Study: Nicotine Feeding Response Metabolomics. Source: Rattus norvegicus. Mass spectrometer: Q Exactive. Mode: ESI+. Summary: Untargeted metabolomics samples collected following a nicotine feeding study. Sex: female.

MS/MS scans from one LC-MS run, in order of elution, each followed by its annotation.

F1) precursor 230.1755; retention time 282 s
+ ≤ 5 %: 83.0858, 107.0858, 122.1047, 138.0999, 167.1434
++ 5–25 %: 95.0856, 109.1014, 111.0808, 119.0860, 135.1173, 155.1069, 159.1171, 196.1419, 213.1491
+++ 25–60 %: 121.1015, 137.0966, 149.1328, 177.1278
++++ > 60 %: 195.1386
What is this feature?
Main product ions: 195.1386 C12H19O2+, 177.1278 C12H17O+, 137.0966 C9H13O+. Ion C12H24NO3+, likely [M+NH4]+ of C12H20O3; structure open. Class: Lactones.

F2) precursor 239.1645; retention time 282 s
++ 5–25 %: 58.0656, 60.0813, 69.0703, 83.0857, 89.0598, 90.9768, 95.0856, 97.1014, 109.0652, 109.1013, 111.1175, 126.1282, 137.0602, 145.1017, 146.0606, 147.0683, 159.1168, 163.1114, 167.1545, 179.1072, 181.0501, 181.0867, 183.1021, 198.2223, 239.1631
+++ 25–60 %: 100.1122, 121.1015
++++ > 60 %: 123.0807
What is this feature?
The ion is C14H23O3+.
Candidates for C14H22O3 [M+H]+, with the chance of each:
  CC(=O)OC=C(C)C12OC1(C)CCCC2(C)C 0.05
  CC(=O)OC1C(=O)CCC2(C)CCCCC12C 0.04
  2-[(3S,4R)-4-methyl-2-oxo-3-(3-oxobutyl)cyclohexyl]propanal, CC(=O)CCC1C(=O)C(C(C)C=O)CCC1C 0.04
  none of these 0.87

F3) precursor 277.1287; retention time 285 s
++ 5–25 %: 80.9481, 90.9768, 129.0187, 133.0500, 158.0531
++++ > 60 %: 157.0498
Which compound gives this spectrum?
Fragment formulas: 157.0498 C7H9O4+, 133.0500 C5H9O4+. Triethyl citrate, CCOC(=O)CC(O)(CC(=O)OCC)C(=O)OCC; C12H20O7, [M+H]+. No standard was run. Class: Carboxylic acids and derivatives.
Candidates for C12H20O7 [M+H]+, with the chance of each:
  Triethyl citrate, CCOC(=O)CC(O)(CC(=O)OCC)C(=O)OCC 0.92
  none of these 0.08

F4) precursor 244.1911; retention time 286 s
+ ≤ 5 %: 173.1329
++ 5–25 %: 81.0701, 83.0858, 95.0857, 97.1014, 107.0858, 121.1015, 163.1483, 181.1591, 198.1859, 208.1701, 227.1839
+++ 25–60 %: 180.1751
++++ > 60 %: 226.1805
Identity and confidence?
Ion C13H26NO3+, likely [M+H]+ of C13H25NO3; structure open. Class: Fatty Acyls.
Candidates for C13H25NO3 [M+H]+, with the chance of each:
  13-amino-13-oxotridecanoic acid, NC(=O)CCCCCCCCCCCC(=O)O (in silico) 0.21
  none of these 0.79

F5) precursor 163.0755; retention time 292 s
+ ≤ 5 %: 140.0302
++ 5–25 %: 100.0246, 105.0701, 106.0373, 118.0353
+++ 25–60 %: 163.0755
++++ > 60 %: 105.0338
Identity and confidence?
Main product ions: 105.0701 C8H9+, 105.0338 C7H5O+. The ion is C10H11O2+.
Candidates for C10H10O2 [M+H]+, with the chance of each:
  Benzoylacetone, CC(=O)CC(=O)c1ccccc1 0.41
  Allyl benzoate, C=CCOC(=O)c1ccccc1 0.10
  none of these 0.49

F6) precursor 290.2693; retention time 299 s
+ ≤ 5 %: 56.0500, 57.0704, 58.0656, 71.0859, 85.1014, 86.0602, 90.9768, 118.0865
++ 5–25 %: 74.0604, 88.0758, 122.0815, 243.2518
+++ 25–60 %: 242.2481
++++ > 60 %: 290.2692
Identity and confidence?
The ion is C16H36NO3+. Class: Organonitrogen compounds.

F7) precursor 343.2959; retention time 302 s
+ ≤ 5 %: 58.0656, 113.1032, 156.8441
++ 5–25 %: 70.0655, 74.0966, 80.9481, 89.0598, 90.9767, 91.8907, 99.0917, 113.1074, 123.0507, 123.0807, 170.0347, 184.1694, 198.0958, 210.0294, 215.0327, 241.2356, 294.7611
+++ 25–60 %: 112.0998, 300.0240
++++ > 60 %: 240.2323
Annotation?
Fragment formulas: 240.2323 C15H30NO+, 113.1074 C6H13N2+, 70.0655 C4H8N+. The ion is C19H39N2O3+. Class: Carboxylic acids and derivatives.

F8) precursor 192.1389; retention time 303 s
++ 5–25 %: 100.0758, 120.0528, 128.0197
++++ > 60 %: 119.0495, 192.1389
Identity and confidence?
The ion is C12H18NO+. Class: Benzene and substituted derivatives.

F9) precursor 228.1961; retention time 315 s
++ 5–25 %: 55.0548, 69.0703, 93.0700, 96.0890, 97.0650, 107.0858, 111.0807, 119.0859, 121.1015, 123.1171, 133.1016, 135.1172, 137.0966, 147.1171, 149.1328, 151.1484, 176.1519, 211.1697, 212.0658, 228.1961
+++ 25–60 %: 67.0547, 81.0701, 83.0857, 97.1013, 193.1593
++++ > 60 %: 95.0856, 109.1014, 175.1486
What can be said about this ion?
The ion is C13H26NO2+. Class: Fatty Acyls.

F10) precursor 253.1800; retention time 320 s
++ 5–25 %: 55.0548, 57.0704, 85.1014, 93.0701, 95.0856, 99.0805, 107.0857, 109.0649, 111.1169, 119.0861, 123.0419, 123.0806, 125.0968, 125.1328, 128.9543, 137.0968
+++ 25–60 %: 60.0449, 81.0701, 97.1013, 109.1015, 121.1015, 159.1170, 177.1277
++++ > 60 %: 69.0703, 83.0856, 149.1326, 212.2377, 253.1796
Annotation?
Peaks explained: 149.1326 C11H17+, 69.0703 C5H9+. The ion is C15H25O3+.

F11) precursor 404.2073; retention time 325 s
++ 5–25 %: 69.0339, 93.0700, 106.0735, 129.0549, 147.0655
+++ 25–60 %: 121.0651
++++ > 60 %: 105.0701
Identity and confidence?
Ion C22H30NO6+, likely [M+NH4]+ of C22H26O6; structure open.
Candidates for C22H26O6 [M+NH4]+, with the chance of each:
  Cc1ccc(C2OC3COC(c4ccc(C)cc4)OC3C(C(O)CO)O2)cc1 0.47
  Cc1ccc(C2OCC(C(O)C(O)C3COC(c4ccc(C)cc4)O3)O2)cc1 0.09
  Cc1ccccc1C1OC2COC(c3ccccc3C)OC2C(C(O)CO)O1 0.04
  Cc1ccc(C2OCC(C3OC(c4ccc(C)cc4)OC3C(O)CO)O2)cc1 0.03
  none of these 0.37

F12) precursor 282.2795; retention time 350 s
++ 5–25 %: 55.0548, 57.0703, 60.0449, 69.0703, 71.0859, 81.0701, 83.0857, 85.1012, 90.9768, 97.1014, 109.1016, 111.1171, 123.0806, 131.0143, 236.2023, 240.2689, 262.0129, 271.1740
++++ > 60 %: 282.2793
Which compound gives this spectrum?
Main product ions: 83.0857 C6H11+, 69.0703 C5H9+. The ion is C18H36NO+.
Candidates, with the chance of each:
  N-[(E)-hexadec-2-enyl]acetamide, CCCCCCCCCCCCCC=CCNC(C)=O as [M+H]+ 0.38
  N-[(2S,3R)-3-hydroxyhexadecan-2-yl]acetamide, CCCCCCCCCCCCCC(O)C(C)NC(C)=O as [M+H-H2O]+ 0.08
  none of these 0.54

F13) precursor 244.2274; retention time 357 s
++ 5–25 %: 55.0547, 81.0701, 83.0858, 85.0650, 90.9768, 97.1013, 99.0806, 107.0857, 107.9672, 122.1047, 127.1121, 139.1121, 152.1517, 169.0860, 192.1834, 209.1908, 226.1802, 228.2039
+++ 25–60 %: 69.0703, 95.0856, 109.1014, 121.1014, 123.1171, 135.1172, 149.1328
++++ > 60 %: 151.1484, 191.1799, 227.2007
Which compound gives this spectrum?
The ion is C14H30NO2+.

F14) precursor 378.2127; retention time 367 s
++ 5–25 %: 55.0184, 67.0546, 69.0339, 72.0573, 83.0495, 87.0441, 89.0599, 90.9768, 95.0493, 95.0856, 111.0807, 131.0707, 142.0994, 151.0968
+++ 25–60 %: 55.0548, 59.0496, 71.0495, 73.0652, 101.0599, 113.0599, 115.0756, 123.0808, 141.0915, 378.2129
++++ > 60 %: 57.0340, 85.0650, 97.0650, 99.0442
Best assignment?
The ion is C17H32NO8+.
Candidates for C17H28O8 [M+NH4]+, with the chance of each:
  C(OCC(COCC1CO1)(COCC1CO1)COCC1CO1)C1CO1 0.23
  none of these 0.77

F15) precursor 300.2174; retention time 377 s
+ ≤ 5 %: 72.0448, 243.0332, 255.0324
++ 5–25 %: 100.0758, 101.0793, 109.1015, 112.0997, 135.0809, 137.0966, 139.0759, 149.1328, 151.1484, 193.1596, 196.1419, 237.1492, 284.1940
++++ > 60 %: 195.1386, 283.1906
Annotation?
The ion is C16H30NO4+.

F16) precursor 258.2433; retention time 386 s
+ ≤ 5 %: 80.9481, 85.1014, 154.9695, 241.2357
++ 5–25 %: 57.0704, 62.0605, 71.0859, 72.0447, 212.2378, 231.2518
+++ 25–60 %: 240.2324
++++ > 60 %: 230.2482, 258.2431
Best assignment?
Ion C15H32NO2+, likely [M+H]+ of C15H31NO2; structure open. Class: Carboxylic acids and derivatives.
Candidates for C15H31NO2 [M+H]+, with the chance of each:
  CCCCCCCCCCCCN(C=O)CCO (in silico) 0.20
  none of these 0.80

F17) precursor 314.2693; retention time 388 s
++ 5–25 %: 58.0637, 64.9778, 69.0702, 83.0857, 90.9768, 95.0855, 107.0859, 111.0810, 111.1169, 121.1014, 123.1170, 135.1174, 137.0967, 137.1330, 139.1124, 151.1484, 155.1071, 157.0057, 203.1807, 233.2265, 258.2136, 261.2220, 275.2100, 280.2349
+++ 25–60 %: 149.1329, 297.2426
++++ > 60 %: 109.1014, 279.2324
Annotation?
The ion is C18H36NO3+.

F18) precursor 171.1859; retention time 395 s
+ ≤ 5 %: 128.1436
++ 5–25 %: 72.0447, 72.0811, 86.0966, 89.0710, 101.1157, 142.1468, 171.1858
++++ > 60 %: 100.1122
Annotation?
Ion C10H23N2+, likely [M+H]+ of C10H22N2; structure open.

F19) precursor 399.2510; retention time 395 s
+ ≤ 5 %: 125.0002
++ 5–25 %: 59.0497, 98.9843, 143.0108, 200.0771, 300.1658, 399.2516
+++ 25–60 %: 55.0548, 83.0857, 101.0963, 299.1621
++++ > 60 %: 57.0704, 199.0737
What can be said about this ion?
Fragment formulas: 199.0737 C6H16O5P+, 57.0704 C4H9+. Tri(butoxyethyl)phosphate, CCCCOCCOP(=O)(OCCOCCCC)OCCOCCCC; C18H39O7P, [M+H]+. No standard was run. Class: Organic phosphoric acids and derivatives.
Candidates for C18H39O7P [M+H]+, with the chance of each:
  Tri(butoxyethyl)phosphate, CCCCOCCOP(=O)(OCCOCCCC)OCCOCCCC 0.97
  none of these 0.03

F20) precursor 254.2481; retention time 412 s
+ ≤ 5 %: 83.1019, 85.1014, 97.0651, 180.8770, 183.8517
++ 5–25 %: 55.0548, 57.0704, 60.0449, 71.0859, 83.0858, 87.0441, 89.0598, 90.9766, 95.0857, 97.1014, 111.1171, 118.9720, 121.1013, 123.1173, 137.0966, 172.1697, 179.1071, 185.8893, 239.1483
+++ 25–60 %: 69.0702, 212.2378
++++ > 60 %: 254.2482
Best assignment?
The ion is C16H32NO+.
Candidates, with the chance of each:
  N-[(Z)-tetradec-9-enyl]acetamide, CCCCC=CCCCCCCCCNC(C)=O as [M+H]+ 0.17
  N-(3-hydroxytetradecan-2-yl)acetamide, CCCCCCCCCCCC(O)C(C)NC(C)=O as [M+H-H2O]+ 0.11
  none of these 0.72

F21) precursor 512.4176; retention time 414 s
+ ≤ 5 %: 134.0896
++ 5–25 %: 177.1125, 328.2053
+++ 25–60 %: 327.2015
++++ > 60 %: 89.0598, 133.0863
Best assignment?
Assigned ions: 327.2015 C14H31O8+, 133.0863 C6H13O3+, 89.0598 C4H9O2+. Ion C26H58NO8+, likely [M+NH4]+ of C26H54O8; structure open. Class: Organooxygen compounds.
Candidates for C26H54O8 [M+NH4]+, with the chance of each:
  Dodecylheptaglycol, CCCCCCCCCCCCOCCOCCOCCOCCOCCOCCOCCO 0.30
  CCCCCCCCCCC(C)OCCOCCOCCOCCOCCOCCOCCO (in silico) 0.05
  none of these 0.65

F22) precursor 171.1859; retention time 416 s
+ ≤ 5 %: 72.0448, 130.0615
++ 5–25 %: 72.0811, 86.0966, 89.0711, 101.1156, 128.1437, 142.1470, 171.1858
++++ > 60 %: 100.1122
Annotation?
Assigned ions: 100.1122 C6H14N+, 86.0966 C5H12N+, 72.0811 C4H10N+. Ion C10H23N2+, likely [M+H]+ of C10H22N2; structure open.
